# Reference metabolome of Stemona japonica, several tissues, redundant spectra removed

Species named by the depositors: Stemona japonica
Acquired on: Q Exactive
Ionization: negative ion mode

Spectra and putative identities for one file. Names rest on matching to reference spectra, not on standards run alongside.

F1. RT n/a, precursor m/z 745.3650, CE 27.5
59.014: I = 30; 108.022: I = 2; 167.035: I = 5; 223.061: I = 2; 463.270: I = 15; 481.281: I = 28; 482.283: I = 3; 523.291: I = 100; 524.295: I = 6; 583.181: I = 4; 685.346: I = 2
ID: C36H57O16-; most likely C34H54O14 as [M+CH3COO]-. No structure assigned. Confidence 0.95.

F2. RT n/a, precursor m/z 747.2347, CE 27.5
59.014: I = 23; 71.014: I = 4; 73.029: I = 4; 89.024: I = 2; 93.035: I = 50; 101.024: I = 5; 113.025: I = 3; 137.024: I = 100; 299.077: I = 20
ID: C32H43O20-; most likely C32H44O20 as [M-H]-. No structure assigned. Confidence 0.73.

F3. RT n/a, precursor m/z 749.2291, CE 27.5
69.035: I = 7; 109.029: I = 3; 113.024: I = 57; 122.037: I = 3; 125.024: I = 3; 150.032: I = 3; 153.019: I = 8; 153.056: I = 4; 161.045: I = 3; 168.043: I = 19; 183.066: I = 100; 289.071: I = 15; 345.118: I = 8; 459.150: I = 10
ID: Tentative composition C35H41O18-. Confidence 0.53.

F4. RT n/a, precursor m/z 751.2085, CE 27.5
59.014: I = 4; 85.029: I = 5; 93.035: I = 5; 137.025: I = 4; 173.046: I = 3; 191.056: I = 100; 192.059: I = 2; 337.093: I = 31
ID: Formula C34H40O19 ([M-H]-), rings plus double bonds: 15. No structure assigned.

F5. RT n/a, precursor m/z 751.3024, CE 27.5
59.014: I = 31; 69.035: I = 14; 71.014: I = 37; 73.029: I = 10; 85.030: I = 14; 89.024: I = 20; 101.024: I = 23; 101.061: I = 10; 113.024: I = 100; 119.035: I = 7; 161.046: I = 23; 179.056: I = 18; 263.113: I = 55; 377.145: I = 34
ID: Tentative composition C33H51O19-. Confidence 0.84.

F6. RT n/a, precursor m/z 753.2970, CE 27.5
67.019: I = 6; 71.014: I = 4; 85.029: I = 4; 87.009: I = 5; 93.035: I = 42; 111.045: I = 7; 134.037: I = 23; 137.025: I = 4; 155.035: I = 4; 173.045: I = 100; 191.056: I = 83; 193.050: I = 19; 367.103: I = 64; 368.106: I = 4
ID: Tentative composition C36H49O17-. Confidence 0.51.

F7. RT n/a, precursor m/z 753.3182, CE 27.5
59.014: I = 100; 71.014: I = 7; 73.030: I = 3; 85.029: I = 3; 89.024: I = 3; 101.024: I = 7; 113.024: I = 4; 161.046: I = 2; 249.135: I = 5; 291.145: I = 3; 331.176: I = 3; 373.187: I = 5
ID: Formula only (level 4): ion C33H53O19-; adduct uncertain.

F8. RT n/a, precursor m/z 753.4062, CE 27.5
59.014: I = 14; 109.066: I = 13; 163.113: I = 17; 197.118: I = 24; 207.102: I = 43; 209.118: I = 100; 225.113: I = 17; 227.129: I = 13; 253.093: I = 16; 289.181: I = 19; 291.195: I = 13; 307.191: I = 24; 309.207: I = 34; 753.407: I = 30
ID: Tentative composition C39H61O14-. Confidence 0.77.

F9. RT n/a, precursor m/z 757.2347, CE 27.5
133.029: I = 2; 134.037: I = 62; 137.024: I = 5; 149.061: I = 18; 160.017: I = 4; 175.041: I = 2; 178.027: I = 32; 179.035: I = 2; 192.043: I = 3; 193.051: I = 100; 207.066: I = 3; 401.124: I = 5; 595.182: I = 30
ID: Tentative composition C37H41O17-. Confidence 0.81.

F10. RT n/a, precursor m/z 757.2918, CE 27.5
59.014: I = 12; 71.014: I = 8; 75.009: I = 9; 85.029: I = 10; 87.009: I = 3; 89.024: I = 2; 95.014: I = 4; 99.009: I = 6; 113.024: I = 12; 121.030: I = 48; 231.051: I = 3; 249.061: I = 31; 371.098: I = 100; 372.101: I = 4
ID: Tentative composition C35H49O18-. Confidence 0.64.

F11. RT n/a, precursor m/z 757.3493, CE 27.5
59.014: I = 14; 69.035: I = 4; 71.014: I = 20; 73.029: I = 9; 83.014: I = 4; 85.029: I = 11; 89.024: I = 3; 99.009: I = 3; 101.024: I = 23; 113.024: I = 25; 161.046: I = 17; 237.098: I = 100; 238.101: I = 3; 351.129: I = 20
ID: Precursor ion composition C33H57O19-; no structure assigned.

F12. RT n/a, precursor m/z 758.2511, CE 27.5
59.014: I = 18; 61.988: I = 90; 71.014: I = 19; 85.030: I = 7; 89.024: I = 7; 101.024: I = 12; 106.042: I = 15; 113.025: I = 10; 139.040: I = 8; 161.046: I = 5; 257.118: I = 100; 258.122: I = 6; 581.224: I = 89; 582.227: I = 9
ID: Level 4: C33H44NO19-.

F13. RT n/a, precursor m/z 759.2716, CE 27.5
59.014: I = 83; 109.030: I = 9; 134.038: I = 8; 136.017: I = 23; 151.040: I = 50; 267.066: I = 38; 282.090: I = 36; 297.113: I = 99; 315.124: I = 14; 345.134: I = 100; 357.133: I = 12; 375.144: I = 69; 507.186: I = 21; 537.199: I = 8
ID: Tentative composition C34H47O19-. Confidence 0.80.

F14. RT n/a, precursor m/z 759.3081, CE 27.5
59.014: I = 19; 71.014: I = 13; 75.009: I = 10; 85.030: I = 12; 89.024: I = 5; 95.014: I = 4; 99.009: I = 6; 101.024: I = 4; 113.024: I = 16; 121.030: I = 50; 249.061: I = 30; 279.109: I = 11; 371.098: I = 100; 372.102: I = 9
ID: Tentative composition C35H51O18-. Confidence 0.81.

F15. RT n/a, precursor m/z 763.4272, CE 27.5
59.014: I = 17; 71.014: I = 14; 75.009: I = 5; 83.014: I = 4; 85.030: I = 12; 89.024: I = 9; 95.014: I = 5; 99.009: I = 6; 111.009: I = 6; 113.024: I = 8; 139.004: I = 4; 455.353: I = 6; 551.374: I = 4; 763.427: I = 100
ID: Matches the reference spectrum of Momordin Ic. Formula C41H64O13, ion [M-H]-, structure CC1(C)CCC2(C(=O)O)CCC3(C)C(=CCC4C5(C)CCC(OC6OC(C(=O)O)C(O)C(OC7OCC(O)C(O)C7O)C6O)C(C)(C)C5CCC43C)C2C1. Regioisomers cannot be ruled out by MS2. Class: Prenol lipids.

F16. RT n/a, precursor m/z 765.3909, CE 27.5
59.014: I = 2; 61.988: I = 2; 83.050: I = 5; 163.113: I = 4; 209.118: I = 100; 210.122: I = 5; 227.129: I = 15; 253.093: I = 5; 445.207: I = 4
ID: Unknown.

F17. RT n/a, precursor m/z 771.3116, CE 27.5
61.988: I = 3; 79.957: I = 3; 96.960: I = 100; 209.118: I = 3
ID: Not annotated.

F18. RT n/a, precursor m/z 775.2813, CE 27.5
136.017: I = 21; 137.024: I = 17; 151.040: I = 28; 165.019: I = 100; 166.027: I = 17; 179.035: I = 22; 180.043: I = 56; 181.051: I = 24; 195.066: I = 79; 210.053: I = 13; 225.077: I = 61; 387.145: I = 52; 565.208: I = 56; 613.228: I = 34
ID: C38H47O17-; most likely C38H48O17 as [M-H]-. No structure assigned. Likely class: Lignan glycosides. Confidence 0.99.

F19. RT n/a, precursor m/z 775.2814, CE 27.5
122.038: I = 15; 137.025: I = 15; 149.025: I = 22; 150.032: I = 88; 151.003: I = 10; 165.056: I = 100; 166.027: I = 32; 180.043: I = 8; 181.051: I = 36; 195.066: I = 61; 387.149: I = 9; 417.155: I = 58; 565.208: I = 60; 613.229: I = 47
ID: C38H47O17-; most likely C38H48O17 as [M-H]-. No structure assigned. Likely class: Lignan glycosides. Confidence 0.99.

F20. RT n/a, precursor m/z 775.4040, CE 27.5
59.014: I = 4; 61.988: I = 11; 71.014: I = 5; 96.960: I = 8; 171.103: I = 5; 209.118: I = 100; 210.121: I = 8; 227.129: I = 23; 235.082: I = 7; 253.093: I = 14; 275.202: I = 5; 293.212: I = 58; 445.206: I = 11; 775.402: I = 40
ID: Unknown.

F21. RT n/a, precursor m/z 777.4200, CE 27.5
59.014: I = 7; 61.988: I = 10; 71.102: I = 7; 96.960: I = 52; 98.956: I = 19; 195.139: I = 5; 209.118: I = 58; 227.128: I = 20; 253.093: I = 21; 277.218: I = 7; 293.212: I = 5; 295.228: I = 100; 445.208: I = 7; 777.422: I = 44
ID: No annotation.

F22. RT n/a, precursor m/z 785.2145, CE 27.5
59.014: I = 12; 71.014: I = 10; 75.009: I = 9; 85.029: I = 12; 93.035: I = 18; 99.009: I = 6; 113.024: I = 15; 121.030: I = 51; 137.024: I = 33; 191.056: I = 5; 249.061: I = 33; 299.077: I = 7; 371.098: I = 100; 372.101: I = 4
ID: The ion is C34H41O21-. Likely class: Organooxygen compounds. Confidence 0.95.

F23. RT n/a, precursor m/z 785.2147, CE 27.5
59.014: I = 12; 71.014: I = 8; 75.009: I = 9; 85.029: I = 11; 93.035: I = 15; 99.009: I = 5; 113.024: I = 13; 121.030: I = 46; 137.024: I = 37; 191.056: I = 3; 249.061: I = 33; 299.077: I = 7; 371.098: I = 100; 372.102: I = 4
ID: The ion is C34H41O21-. Likely class: Organooxygen compounds. Confidence 0.95.

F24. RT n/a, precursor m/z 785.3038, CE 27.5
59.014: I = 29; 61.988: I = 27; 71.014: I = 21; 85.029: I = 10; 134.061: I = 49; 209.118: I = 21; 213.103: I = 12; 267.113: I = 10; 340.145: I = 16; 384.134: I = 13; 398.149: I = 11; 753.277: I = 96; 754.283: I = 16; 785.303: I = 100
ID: The ion is C41H45N4O12-. Confidence 0.93.

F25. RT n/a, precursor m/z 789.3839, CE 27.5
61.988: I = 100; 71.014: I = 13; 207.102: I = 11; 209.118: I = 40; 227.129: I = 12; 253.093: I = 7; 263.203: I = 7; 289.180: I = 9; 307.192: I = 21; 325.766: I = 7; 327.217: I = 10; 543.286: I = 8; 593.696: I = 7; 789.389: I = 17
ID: No confident match or formula.

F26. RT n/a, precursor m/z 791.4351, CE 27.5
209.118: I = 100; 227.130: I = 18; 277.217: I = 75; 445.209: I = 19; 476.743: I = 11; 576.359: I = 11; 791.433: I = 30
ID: No annotation.

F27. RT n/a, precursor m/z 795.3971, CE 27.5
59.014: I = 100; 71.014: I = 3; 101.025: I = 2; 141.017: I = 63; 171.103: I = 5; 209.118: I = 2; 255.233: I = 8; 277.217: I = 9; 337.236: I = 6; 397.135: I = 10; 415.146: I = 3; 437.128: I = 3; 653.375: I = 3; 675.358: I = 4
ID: No confident match or formula.

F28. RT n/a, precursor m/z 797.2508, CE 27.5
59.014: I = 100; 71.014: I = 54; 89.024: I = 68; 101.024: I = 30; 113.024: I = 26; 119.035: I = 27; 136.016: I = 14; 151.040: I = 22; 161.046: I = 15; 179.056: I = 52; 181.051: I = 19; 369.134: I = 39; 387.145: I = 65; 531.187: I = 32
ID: The ion is C36H45O20-. Confidence 0.94.

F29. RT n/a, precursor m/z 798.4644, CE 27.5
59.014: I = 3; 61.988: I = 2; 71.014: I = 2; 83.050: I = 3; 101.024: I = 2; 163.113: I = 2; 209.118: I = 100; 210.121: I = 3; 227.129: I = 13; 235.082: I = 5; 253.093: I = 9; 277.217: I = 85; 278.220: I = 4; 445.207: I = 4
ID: No annotation.

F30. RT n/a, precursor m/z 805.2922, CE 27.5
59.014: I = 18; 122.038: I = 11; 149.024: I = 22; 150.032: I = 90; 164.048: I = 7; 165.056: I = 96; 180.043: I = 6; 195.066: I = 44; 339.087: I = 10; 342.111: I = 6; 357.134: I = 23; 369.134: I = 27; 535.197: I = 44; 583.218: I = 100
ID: C39H49O18-; most likely C37H46O16 as [M+CH3COO]-. No structure assigned. Confidence 0.94.

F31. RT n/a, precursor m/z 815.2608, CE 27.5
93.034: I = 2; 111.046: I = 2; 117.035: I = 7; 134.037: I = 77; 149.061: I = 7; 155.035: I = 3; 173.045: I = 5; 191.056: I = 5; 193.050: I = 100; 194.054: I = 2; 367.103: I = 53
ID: Unassigned.

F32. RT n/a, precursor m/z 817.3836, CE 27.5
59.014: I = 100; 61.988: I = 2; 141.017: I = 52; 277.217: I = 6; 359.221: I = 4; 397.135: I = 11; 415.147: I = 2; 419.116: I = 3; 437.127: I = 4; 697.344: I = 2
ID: No confident match or formula.

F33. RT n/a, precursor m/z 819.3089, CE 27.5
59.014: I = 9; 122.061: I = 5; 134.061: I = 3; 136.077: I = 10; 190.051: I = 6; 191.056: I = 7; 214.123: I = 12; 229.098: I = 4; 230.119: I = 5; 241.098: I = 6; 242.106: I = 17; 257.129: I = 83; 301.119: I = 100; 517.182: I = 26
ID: The ion is C41H47N4O14-. Likely class: Tetrapyrroles and derivatives. Confidence 0.93.
